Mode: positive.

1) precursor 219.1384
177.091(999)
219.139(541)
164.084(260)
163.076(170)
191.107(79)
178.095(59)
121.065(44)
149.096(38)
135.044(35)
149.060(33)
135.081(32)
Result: Ion formula C14H19O2+; adduct and structure open. Retention 2.3 min.
Peaks:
121.065 C8H9O+
163.076 C10H11O2+
164.084 C10H12O2+•
177.091 C11H13O2+
191.107 C12H15O2+
219.139 C14H19O2+ precursor
Possible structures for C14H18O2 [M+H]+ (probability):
2,2,7,7-tetramethyl-3,6-dihydrofuro[3,2-g][1]benzofuran, CC1(C)Cc2ccc3c(c2O1)OC(C)(C)C3, p=0.06
3,8-dimethyl-2,3,4,7,8,9-hexahydropyrano[2,3-g]chromene, CC1COc2cc3c(cc2C1)OCC(C)C3, p=0.05
2,2-dimethyl-7-(2-methylprop-2-enoxy)-3H-1-benzofuran, C=C(C)COc1cccc2c1OC(C)(C)C2, p=0.04
other, p=0.85

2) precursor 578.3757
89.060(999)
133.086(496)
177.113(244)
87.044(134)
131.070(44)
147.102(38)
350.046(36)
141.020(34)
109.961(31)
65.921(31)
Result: Likely formula C25H52O13 ([M+NH4]+, ion C25H56NO13+). Likely class: Organooxygen compounds. Retention 2.2 min.
Peaks:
87.044 C4H7O2+
89.060 C4H9O2+
131.070 C6H11O3+
133.086 C6H13O3+
177.113 C8H17O4+
Possible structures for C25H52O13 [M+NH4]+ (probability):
COCCOCCOCCOCCOCCOCCOCCOCCOCCOCCOCCOCCO, p=0.30
CC(O)COCCOCCOCCOCCOCCOCCOCCOCCOCCOCCOCCO, p=0.13
OCCCOCCOCCOCCOCCOCCOCCOCCOCCOCCOCCOCCO (in silico), p=0.04
other, p=0.53

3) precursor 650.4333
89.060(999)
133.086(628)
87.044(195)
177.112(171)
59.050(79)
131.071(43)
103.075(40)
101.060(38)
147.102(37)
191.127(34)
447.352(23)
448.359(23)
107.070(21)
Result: Likely formula C29H60O14 ([M+NH4]+, ion C29H64NO14+). Likely class: Organooxygen compounds. Retention 2.5 min.
Peaks:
59.050 C3H7O+
87.044 C4H7O2+
89.060 C4H9O2+
103.075 C5H11O2+
131.071 C6H11O3+
133.086 C6H13O3+
177.112 C8H17O4+

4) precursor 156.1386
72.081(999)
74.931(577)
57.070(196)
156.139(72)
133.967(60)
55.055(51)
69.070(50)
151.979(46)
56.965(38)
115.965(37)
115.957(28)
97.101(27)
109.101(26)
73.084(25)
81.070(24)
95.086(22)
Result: Ion formula C9H18NO+; adduct and structure open. Retention 2.5 min.
Peaks:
55.055 C4H7+
57.070 C4H9+
69.070 C5H9+
72.081 C4H10N+
156.139 C9H18NO+ precursor
Possible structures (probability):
Imagabalin, CCCC(C)CC(N)CC(=O)O as [M+H-H2O]+, p=0.25
3-methyl-N-(2-methylprop-2-enyl)butanamide, C=C(C)CNC(=O)CC(C)C as [M+H]+, p=0.05
other, p=0.70

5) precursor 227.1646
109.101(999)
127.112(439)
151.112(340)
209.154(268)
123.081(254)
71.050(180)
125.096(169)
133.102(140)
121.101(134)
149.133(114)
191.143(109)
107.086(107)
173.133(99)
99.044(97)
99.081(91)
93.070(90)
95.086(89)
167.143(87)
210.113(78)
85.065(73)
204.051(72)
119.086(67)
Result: Ion formula C13H23O3+; adduct and structure open. Retention 2.2 min.
Peaks:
71.050 C4H7O+
85.065 C5H9O+
93.070 C7H9+
95.086 C7H11+
99.044 C5H7O2+
99.081 C6H11O+
107.086 C8H11+
109.101 C8H13+
119.086 C9H11+
121.101 C9H13+
123.081 C8H11O+
125.096 C8H13O+
127.112 C8H15O+
133.102 C10H13+
149.133 C11H17+
151.112 C10H15O+
167.143 C11H19O+
173.133 C13H17+
191.143 C13H19O+
209.154 C13H21O2+

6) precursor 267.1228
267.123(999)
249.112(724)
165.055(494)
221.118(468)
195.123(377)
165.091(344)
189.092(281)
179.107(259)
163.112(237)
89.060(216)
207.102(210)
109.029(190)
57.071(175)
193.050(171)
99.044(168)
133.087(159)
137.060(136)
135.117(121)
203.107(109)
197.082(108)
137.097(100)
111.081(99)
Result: Ion formula C14H19O5+; adduct and structure open. Retention 2.3 min.
Peaks:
57.071 C4H9+
89.060 C4H9O2+
99.044 C5H7O2+
109.029 C6H5O2+
111.081 C7H11O+
133.087 C6H13O3+
135.117 C10H15+
137.060 C8H9O2+
137.097 C9H13O+
163.112 C11H15O+
165.055 C9H9O3+
165.091 C10H13O2+
179.107 C11H15O2+
189.092 C12H13O2+
193.050 C10H9O4+
197.082 C10H13O4+
203.107 C13H15O2+
207.102 C12H15O3+
221.118 C13H17O3+
249.112 C14H17O4+
267.123 C14H19O5+ precursor

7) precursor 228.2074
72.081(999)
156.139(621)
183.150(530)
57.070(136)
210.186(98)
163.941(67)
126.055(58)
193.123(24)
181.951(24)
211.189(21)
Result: Ion formula C12H26N3O+; adduct and structure open. Retention 2.5 min.
Peaks:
57.070 C4H9+
72.081 C4H10N+
156.139 C9H18NO+
183.150 C10H19N2O+

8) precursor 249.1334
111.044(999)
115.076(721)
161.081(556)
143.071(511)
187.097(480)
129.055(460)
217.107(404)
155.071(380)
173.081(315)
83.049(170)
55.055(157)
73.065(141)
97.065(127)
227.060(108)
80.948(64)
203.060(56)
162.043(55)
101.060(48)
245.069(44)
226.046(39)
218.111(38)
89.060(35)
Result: Likely formula C11H20O6 ([M+H]+, ion C11H21O6+). Retention 2.2 min.
Peaks:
55.055 C4H7+
73.065 C4H9O+
83.049 C5H7O+
97.065 C6H9O+
101.060 C5H9O2+
111.044 C6H7O2+
115.076 C6H11O2+
129.055 C6H9O3+
143.071 C7H11O3+
155.071 C8H11O3+
161.081 C7H13O4+
173.081 C8H13O4+
187.097 C9H15O4+
217.107 C10H17O5+
Possible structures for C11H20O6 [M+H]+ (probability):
6-O-[2-(2-hydroxyethoxy)ethyl] 1-O-methyl hexanedioate, COC(=O)CCCCC(=O)OCCOCCO (in silico), p=0.13
O=C(O)CCCCCC(=O)OCCOCCO (in silico), p=0.04
other, p=0.83

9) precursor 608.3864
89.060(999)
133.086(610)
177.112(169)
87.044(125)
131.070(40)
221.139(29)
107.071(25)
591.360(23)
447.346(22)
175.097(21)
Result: C26H54O14, [M+NH4]+: HO-PEG13-OH or an isomer (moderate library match). OCCOCCOCCOCCOCCOCCOCCOCCOCCOCCOCCOCCOCCO. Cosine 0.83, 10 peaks. Retention 2.2 min.
Peaks:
87.044 C4H7O2+
89.060 C4H9O2+
133.086 C6H13O3+
177.112 C8H17O4+
221.139 C10H21O5+

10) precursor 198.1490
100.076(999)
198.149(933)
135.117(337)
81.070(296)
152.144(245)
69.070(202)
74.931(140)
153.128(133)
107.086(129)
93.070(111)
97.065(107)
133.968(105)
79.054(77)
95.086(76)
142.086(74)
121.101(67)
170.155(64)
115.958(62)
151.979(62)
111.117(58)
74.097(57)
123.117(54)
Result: Ion formula C11H20NO2+; adduct and structure open. Retention 2.5 min.
Peaks:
69.070 C5H9+
74.097 C4H12N+
79.054 C6H7+
81.070 C6H9+
93.070 C7H9+
95.086 C7H11+
97.065 C6H9O+
100.076 C5H10NO+
107.086 C8H11+
111.117 C8H15+
121.101 C9H13+
123.117 C9H15+
135.117 C10H15+
142.086 C7H12NO2+
152.144 C10H18N+
153.128 C10H17O+
170.155 C10H20NO+
198.149 C11H20NO2+ precursor

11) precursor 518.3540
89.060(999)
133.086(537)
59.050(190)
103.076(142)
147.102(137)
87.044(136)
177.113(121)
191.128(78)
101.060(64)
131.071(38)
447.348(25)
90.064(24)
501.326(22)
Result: Likely formula C23H48O11 ([M+NH4]+, ion C23H52NO11+). Likely class: Organooxygen compounds. Retention 2.4 min.
Peaks:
59.050 C3H7O+
87.044 C4H7O2+
89.060 C4H9O2+
101.060 C5H9O2+
103.076 C5H11O2+
133.086 C6H13O3+
147.102 C7H15O3+
177.113 C8H17O4+
191.128 C9H19O4+

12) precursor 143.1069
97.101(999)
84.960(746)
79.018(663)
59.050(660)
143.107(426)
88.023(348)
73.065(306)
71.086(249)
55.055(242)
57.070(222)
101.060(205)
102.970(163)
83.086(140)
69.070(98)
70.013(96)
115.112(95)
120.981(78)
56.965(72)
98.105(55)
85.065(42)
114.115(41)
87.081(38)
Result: Ion formula C8H15O2+; adduct and structure open. Retention 2.1 min.
Peaks:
55.055 C4H7+
57.070 C4H9+
59.050 C3H7O+
69.070 C5H9+
71.086 C5H11+
73.065 C4H9O+
83.086 C6H11+
85.065 C5H9O+
97.101 C7H13+
101.060 C5H9O2+
115.112 C7H15O+
143.107 C8H15O2+ precursor
Possible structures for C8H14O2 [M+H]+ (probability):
4-ethyl-3,3,4-trimethyloxetan-2-one, CCC1(C)OC(=O)C1(C)C, p=0.06
5-methyl-3-propan-2-yloxolan-2-one, CC1CC(C(C)C)C(=O)O1, p=0.04
3,3,4,5-tetramethyloxolan-2-one, CC1OC(=O)C(C)(C)C1C, p=0.03
other, p=0.87

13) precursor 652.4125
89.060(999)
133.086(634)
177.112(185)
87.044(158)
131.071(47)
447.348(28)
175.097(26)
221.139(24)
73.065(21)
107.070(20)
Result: Formula C28H58O15, ion [M+NH4]+. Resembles HO-PEG14-OH (OCCOCCOCCOCCOCCOCCOCCOCCOCCOCCOCCOCCOCCOCCO) but not peak for peak; possibly an isomer. Retention 2.2 min.
Peaks:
73.065 C4H9O+
87.044 C4H7O2+
89.060 C4H9O2+
131.071 C6H11O3+
133.086 C6H13O3+
175.097 C8H15O4+
177.112 C8H17O4+
221.139 C10H21O5+

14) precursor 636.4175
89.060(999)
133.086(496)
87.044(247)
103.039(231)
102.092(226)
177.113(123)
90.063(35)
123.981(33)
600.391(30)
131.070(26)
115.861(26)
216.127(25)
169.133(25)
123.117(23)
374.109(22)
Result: Ion formula C28H62NO14+; adduct and structure open. Likely class: Organooxygen compounds. Retention 2.2 min.
Peaks:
87.044 C4H7O2+
89.060 C4H9O2+
103.039 C4H7O3+
133.086 C6H13O3+
177.113 C8H17O4+

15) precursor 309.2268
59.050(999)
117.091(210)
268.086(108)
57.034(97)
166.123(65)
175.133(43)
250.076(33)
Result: Likely formula C15H32O6 ([M+H]+, ion C15H33O6+). Likely class: Organooxygen compounds. Retention 2.5 min.
Peaks:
57.034 C3H5O+
59.050 C3H7O+
117.091 C6H13O2+
175.133 C9H19O3+
Possible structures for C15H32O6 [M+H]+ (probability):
PPG (5), CC(O)COC(C)COC(C)COC(C)COC(C)CO, p=0.28
CC(O)COCC(C)OC(C)COCC(C)OC(C)CO, p=0.08
CC(O)COC(C)COCC(C)OCC(C)OCC(C)O, p=0.04
OCCCOCCCOCCCOCCCOCCCO, p=0.03
other, p=0.57

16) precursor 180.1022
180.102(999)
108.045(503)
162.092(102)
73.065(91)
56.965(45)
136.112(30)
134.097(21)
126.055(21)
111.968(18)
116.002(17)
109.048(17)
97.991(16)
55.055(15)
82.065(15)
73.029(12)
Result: Ion formula C10H14NO2+; adduct and structure open. Retention 2.5 min.
Peaks:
73.065 C4H9O+
108.045 C6H6NO+
126.055 C6H8NO2+
134.097 C9H12N+
136.112 C9H14N+
162.092 C10H12NO+
180.102 C10H14NO2+ precursor

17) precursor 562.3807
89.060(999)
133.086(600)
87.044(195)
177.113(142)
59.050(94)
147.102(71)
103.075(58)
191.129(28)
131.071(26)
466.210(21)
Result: Likely formula C25H52O12 ([M+NH4]+, ion C25H56NO12+). Likely class: Organooxygen compounds. Retention 2.4 min.
Peaks:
59.050 C3H7O+
87.044 C4H7O2+
89.060 C4H9O2+
103.075 C5H11O2+
133.086 C6H13O3+
147.102 C7H15O3+
177.113 C8H17O4+
Possible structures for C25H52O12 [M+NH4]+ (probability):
CC(C)OCCOCCOCCOCCOCCOCCOCCOCCOCCOCCOCCO, p=0.06
CCOCCOCCOCCOCCOCCOCCOCCOCCOCCOCCOCCOC, p=0.05
CC(COCCOCCOCCOCCOCCO)OCC(C)OCC(C)OCCOCCOCCO (in silico), p=0.04
other, p=0.85

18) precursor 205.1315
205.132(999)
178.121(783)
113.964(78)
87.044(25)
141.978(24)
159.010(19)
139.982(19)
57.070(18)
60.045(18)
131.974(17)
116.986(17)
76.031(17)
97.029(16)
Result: Ion formula C10H18N2NaO+; adduct and structure open. Retention 2.5 min.
Peaks:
178.121 C9H17NNaO+
205.132 C10H18N2NaO+ precursor

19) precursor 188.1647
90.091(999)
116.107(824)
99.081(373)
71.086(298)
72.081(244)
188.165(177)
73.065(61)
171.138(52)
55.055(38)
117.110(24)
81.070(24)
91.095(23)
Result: Ion formula C10H22NO2+; adduct and structure open. Likely class: Fatty Acyls. Retention 2.6 min.
Peaks:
71.086 C5H11+
72.081 C4H10N+
73.065 C4H9O+
90.091 C4H12NO+
99.081 C6H11O+
116.107 C6H14NO+
171.138 C10H19O2+
188.165 C10H22NO2+ precursor

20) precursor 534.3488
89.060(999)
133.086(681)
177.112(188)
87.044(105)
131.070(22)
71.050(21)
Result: Likely formula C23H48O12 ([M+NH4]+, ion C23H52NO12+). Likely class: Organooxygen compounds. Retention 2.2 min.
Peaks:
87.044 C4H7O2+
89.060 C4H9O2+
133.086 C6H13O3+
177.112 C8H17O4+
Possible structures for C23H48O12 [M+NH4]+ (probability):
CC(O)COCCOCCOCCOCCOCCOCCOCCOCCOCCOCCO, p=0.30
COCCOCCOCCOCCOCCOCCOCCOCCOCCOCCOCCO, p=0.28
OCCCOCCOCCOCCOCCOCCOCCOCCOCCOCCOCCO, p=0.12
CC(CO)OCCOCCOCCOCCOCCOCCOCCOCCOCCOCCO (in silico), p=0.03
other, p=0.27

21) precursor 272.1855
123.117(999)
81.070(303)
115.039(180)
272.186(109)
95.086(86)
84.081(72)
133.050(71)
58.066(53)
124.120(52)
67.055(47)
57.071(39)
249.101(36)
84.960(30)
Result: Ion formula C14H26NO4+; adduct and structure open. Retention 2.3 min.
Peaks:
58.066 C3H8N+
67.055 C5H7+
81.070 C6H9+
84.081 C5H10N+
95.086 C7H11+
115.039 C5H7O3+
123.117 C9H15+
133.050 C5H9O4+
272.186 C14H26NO4+ precursor

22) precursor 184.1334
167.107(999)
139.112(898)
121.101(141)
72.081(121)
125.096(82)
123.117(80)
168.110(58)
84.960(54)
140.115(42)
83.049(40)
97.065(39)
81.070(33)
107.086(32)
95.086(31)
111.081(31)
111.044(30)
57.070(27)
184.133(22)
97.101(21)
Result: Ion formula C10H18NO2+; adduct and structure open. Retention 2.5 min.
Peaks:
72.081 C4H10N+
83.049 C5H7O+
121.101 C9H13+
123.117 C9H15+
125.096 C8H13O+
139.112 C9H15O+
167.107 C10H15O2+
184.133 C10H18NO2+ precursor

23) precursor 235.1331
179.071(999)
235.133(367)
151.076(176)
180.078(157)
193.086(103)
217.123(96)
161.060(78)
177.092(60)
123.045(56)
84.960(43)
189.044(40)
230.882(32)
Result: Ion formula C14H19O3+; adduct and structure open. Retention 2.4 min.
Peaks:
123.045 C7H7O2+
151.076 C9H11O2+
161.060 C10H9O2+
177.092 C11H13O2+
179.071 C10H11O3+
180.078 C10H12O3+•
193.086 C11H13O3+
217.123 C14H17O2+
235.133 C14H19O3+ precursor

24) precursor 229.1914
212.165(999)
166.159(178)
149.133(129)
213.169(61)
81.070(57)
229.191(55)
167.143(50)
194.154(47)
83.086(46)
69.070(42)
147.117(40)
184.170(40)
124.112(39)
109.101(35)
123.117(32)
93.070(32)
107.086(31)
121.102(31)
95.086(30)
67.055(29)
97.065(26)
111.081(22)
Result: Ion formula C12H25N2O2+; adduct and structure open. Retention 2.4 min.
Peaks:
69.070 C5H9+
81.070 C6H9+
83.086 C6H11+
147.117 C11H15+
149.133 C11H17+
166.159 C11H20N+
167.143 C11H19O+
184.170 C11H22NO+
194.154 C12H20NO+
212.165 C12H22NO2+
229.191 C12H25N2O2+ precursor
Possible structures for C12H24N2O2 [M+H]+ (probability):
Dodecanediamide, NC(=O)CCCCCCCCCCC(N)=O, p=0.36
other, p=0.64

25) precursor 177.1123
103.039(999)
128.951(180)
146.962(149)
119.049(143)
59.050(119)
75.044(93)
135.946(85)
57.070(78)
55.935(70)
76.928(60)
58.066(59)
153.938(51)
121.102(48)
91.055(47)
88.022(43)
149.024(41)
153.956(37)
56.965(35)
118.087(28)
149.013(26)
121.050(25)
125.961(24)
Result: Likely formula C8H16O4 ([M+H]+, ion C8H17O4+). Retention 2.3 min.
Peaks:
57.070 C4H9+
59.050 C3H7O+
75.044 C3H7O2+
91.055 C7H7+
103.039 C4H7O3+
Possible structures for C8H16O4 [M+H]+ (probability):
(2-butoxyethoxy)acetic acid, CCCCOCCOCC(=O)O, p=0.11
butyl 2-(2-hydroxyethoxy)acetate, CCCCOC(=O)COCCO, p=0.10
other, p=0.79

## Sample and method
Source given for the study: environmental samples
Acquired on: Q Exactive
Study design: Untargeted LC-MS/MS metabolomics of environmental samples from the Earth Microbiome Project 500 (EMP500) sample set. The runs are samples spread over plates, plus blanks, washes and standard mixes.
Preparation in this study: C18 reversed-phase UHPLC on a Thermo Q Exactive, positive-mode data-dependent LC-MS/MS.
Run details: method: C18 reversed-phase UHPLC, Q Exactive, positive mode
Project: EMP 500 Metabolomics
Tags: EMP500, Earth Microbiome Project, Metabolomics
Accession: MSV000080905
